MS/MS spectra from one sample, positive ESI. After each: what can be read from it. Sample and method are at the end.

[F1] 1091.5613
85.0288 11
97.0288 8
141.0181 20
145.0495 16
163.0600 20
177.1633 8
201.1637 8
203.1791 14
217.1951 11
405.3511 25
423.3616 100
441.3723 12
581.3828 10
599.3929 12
[M+H]+ of C53H86O23: CC1(C)CC2C3=CCC4C5(C)CCC(OC6OC(C(=O)O)C(O)C(O)C6OC6OC(CO)C(O)C(O)C6OC6OC(CO)C(O)C(O)C6O)C(C)(CO)C5CCC4(C)C3(C)CCC2(C)CC1OC1OCC(O)C(O)C1O, or an isomer much like it. Retention 5.5 min.
Peak formulas, by exact mass: 441.3723 C30H49O2+; 423.3616 C30H47O+; 405.3511 C30H45+; 217.1951 C16H25+; 163.0600 C6H11O5+; 145.0495 C6H9O4+; 141.0181 C6H5O4+; 97.0288 C5H5O2+; 85.0288 C4H5O2+

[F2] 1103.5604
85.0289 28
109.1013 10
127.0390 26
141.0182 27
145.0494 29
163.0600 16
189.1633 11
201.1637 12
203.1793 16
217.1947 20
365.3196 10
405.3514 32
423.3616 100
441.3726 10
The ion is C54H87O23+. Retention 5.5 min.
Peak formulas, by exact mass: 441.3726 C30H49O2+; 423.3616 C30H47O+; 405.3514 C30H45+; 365.3196 C27H41+; 217.1947 C16H25+; 163.0600 C6H11O5+; 145.0494 C6H9O4+; 141.0182 C6H5O4+; 127.0390 C6H7O3+; 109.1013 C8H13+; 85.0289 C4H5O2+

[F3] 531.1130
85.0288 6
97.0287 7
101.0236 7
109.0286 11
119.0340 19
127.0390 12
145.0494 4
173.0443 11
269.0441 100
The ion is C25H23O13+. Retention 5.7 min.
Peak formulas, by exact mass: 269.0441 C15H9O5+; 173.0443 C7H9O5+; 145.0494 C6H9O4+; 127.0390 C6H7O3+; 119.0340 C4H7O4+; 109.0286 C6H5O2+; 101.0236 C4H5O3+; 97.0287 C5H5O2+; 85.0288 C4H5O2+

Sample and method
Organism listed for the study: Viridiplantae
MS platform: Orbitrap Fusion
Sample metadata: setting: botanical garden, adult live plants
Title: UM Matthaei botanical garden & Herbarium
